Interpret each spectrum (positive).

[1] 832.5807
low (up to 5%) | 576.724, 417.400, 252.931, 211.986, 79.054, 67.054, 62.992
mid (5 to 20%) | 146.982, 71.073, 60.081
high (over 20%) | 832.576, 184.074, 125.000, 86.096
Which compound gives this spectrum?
The ion is C46H84NNaO8P+. Class: Glycerophospholipids. Another ion of the same compound would help confirm this. Observed at 13.5 min.
Assigned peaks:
- 60.081 C3H10N+
- 67.054 C5H7+
- 86.096 C5H12N+
- 146.982 C2H5NaO4P+
- 832.576 C46H84NNaO8P+ (precursor)

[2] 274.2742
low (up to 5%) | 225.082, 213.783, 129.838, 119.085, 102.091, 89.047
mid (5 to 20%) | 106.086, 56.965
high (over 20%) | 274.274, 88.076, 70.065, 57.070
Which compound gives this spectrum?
The ion is C16H36NO2+. Observed at 10.7 min.
Assigned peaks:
- 57.070 C4H9+
- 70.065 C4H8N+
- 88.076 C4H10NO+
- 102.091 C5H12NO+
- 106.086 C4H12NO2+
- 274.274 C16H36NO2+ (precursor)
Candidates, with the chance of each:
- Lauryldiethanolamine, CCCCCCCCCCCCN(CCO)CCO as [M+H]+ 32%
- 2-[2-ethyldecyl(2-hydroxyethyl)amino]ethanol, CCCCCCCCC(CC)CN(CCO)CCO as [M+H]+ 5%
- Palmitic acid, CCCCCCCCCCCCCCCC(=O)O as [M+NH4]+ 4%
- something else 59%

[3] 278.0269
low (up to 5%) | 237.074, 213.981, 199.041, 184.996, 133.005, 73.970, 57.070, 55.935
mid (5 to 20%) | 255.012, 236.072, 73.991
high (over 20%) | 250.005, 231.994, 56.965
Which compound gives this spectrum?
Unassigned. Observed at 4.6 min.

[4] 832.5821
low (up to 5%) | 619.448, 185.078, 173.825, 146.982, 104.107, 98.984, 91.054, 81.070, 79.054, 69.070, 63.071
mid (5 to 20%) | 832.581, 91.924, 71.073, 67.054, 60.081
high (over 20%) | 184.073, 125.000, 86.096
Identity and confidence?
The ion is C46H84NNaO8P+. Another ion of the same compound would help confirm this. Observed at 14.0 min.
Assigned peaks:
- 60.081 C3H10N+
- 67.054 C5H7+
- 69.070 C5H9+
- 81.070 C6H9+
- 86.096 C5H12N+
- 91.054 C7H7+
- 146.982 C2H5NaO4P+
- 832.581 C46H84NNaO8P+ (precursor)

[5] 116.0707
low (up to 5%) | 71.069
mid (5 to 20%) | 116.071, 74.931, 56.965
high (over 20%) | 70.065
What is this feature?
[M+H]+ of C5H9NO2: Proline, O=C(O)C1CCCN1. Class: Carboxylic acids and derivatives. Observed at 1.1 min.
Assigned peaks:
- 70.065 C4H8N+ pyrrolinium (proline/pyrrolidine immonium)
- 116.071 C5H10NO2+ (precursor)
Candidates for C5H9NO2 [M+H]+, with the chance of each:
- Proline, O=C(O)C1CCCN1 91%
- something else 9%

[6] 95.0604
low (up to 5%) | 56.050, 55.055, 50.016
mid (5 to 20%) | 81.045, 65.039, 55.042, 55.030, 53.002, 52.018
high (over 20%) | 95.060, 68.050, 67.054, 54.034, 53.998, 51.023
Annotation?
The ion is C5H7N2+. Observed at 15.4 min.
Assigned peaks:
- 51.023 C4H3+ loss of CH4N2
- 52.018 C3H2N+ loss of C2H5N
- 54.034 C3H4N+ loss of C2H3N
- 55.030 C2H3N2+ loss of C3H4
- 55.055 C4H7+ loss of CN2
- 68.050 C4H6N+ loss of HCN
- 81.045 C4H5N2+ loss of CH2
- 95.060 C5H7N2+ (precursor)

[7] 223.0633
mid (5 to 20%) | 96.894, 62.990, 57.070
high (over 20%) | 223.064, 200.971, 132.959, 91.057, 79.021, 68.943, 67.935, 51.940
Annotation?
No confident match or formula. Observed at 9.7 min.

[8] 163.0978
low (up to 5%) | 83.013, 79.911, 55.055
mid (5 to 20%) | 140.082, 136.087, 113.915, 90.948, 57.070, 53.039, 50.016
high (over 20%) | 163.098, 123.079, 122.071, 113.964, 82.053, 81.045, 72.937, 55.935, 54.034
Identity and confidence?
The ion is C8H11N4+. Observed at 15.5 min.
Assigned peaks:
- 53.039 C4H5+
- 54.034 C3H4N+
- 55.055 C4H7+
- 57.070 C4H9+
- 81.045 C4H5N2+ loss of C4H6N2
- 122.071 C6H8N3+ loss of C2H3N
- 123.079 C6H9N3+•
- 136.087 C7H10N3+ loss of HCN
- 163.098 C8H11N4+ (precursor)

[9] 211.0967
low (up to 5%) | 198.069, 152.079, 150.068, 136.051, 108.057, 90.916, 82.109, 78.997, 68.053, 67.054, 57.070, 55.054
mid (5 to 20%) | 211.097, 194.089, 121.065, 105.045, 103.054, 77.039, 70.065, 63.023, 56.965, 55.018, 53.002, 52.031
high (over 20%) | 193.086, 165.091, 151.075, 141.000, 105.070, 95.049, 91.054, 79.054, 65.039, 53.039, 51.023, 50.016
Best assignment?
Ion C11H15O4+; neutral C11H14O4, RDBE 5; structure open. Observed at 8.2 min.
Assigned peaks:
- 50.016 C4H2+•
- 51.023 C4H3+
- 53.002 C3HO+
- 53.039 C4H5+
- 55.018 C3H3O+
- 63.023 C5H3+
- 65.039 C5H5+
- 77.039 C6H5+
- 79.054 C6H7+
- 91.054 C7H7+
- 95.049 C6H7O+
- 103.054 C8H7+
- 105.070 C8H9+
- 121.065 C8H9O+ loss of C3H6O3
- 151.075 C9H11O2+ loss of C2H4O2
- 165.091 C10H13O2+ loss of CH2O2
- 193.086 C11H13O3+ loss of H2O
- 211.097 C11H15O4+ (precursor)

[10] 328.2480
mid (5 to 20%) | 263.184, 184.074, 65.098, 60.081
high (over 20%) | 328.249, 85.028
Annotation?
The ion is C18H34NO4+. Observed at 9.9 min.
Assigned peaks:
- 60.081 C3H10N+
- 85.028 C4H5O2+
- 328.249 C18H34NO4+ (precursor)

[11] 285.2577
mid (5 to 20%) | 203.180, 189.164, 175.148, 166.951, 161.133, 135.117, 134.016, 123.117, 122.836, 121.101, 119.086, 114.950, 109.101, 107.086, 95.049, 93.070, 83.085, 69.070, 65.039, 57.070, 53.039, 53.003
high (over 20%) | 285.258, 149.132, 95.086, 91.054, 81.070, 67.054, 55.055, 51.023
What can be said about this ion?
The ion is C21H33+. Observed at 9.5 min.
Assigned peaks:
- 51.023 C4H3+
- 53.039 C4H5+
- 55.055 C4H7+
- 57.070 C4H9+
- 65.039 C5H5+
- 67.054 C5H7+
- 69.070 C5H9+
- 81.070 C6H9+
- 83.085 C6H11+
- 91.054 C7H7+
- 93.070 C7H9+
- 95.086 C7H11+
- 107.086 C8H11+
- 109.101 C8H13+
- 119.086 C9H11+
- 121.101 C9H13+
- 123.117 C9H15+
- 135.117 C10H15+
- 149.132 C11H17+
- 161.133 C12H17+
- 175.148 C13H19+
- 189.164 C14H21+ loss of C7H12
- 203.180 C15H23+ loss of C6H10
- 285.258 C21H33+ (precursor)

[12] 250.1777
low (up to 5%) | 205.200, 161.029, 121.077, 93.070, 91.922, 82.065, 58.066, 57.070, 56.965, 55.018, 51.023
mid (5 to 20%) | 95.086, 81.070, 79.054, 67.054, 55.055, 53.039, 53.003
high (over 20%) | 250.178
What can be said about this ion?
The ion is C13H25NNaO2+. Another ion of the same compound would help confirm this. Observed at 15.1 min.
Assigned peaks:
- 51.023 C4H3+
- 53.003 C3HO+
- 53.039 C4H5+
- 55.018 C3H3O+
- 55.055 C4H7+
- 57.070 C4H9+
- 58.066 C3H8N+
- 67.054 C5H7+
- 79.054 C6H7+
- 81.070 C6H9+
- 82.065 C5H8N+
- 93.070 C7H9+
- 95.086 C7H11+
- 250.178 C13H25NNaO2+ (precursor)

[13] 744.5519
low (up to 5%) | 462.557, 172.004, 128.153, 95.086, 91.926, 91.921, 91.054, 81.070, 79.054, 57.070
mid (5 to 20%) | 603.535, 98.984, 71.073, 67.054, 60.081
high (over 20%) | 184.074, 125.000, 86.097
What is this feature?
The ion is C41H79NO8P+. Observed at 14.8 min.
Assigned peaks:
- 60.081 C3H10N+
- 67.054 C5H7+
- 81.070 C6H9+
- 86.097 C5H12N+
- 98.984 H4O4P+
- 125.000 C2H6O4P+
- 184.074 C5H15NO4P+
- 603.535 C39H71O4+

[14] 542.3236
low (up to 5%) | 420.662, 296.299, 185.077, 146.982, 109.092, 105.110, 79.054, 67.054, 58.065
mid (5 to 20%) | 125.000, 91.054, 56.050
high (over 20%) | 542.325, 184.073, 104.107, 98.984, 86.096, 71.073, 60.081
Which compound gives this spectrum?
The ion is C28H49NO7P+. Class: Glycerophospholipids. Observed at 11.9 min.
Assigned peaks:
- 56.050 C3H6N+
- 60.081 C3H10N+
- 86.096 C5H12N+
- 91.054 C7H7+
- 98.984 H4O4P+
- 104.107 C5H14NO+
- 125.000 C2H6O4P+
- 184.073 C5H15NO4P+
- 542.325 C28H49NO7P+ (precursor)

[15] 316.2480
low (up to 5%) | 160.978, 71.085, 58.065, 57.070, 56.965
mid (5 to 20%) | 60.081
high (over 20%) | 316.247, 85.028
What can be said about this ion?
The ion is C17H34NO4+. Observed at 10.0 min.
Assigned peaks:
- 60.081 C3H10N+
- 85.028 C4H5O2+
- 316.247 C17H34NO4+ (precursor)

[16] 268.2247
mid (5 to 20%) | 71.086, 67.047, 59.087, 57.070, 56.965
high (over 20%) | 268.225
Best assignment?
The ion is C14H31NNaO2+. Another ion of the same compound would help confirm this. Observed at 9.1 min.
Assigned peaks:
- 57.070 C4H9+
- 71.086 C5H11+
- 268.225 C14H31NNaO2+ (precursor)

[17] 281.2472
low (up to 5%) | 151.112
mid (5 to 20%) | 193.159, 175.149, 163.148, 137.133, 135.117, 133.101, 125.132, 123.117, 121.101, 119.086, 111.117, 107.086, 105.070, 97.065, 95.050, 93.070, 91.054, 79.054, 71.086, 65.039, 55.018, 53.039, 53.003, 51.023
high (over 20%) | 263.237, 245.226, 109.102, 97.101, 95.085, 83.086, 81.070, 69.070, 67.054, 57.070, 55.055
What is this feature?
[M+H]+ of C18H32O2. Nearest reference: FA 18:2; the fit is partial. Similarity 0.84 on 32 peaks. Observed at 15.3 min.
Assigned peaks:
- 55.018 C3H3O+
- 55.055 C4H7+
- 57.070 C4H9+
- 67.054 C5H7+
- 69.070 C5H9+
- 71.086 C5H11+
- 79.054 C6H7+
- 81.070 C6H9+
- 83.086 C6H11+
- 91.054 C7H7+
- 93.070 C7H9+
- 95.085 C7H11+
- 97.065 C6H9O+
- 97.101 C7H13+
- 105.070 C8H9+
- 107.086 C8H11+
- 109.102 C8H13+
- 111.117 C8H15+
- 119.086 C9H11+
- 121.101 C9H13+
- 123.117 C9H15+
- 133.101 C10H13+
- 135.117 C10H15+
- 137.133 C10H17+
- 151.112 C10H15O+
- 163.148 C12H19+
- 193.159 C13H21O+ loss of C5H12O
- 245.226 C18H29+ loss of 2 H2O
- 263.237 C18H31O+ loss of H2O

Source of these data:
Organism or sample type: Homo sapiens
Acquired on: Q Exactive
Sample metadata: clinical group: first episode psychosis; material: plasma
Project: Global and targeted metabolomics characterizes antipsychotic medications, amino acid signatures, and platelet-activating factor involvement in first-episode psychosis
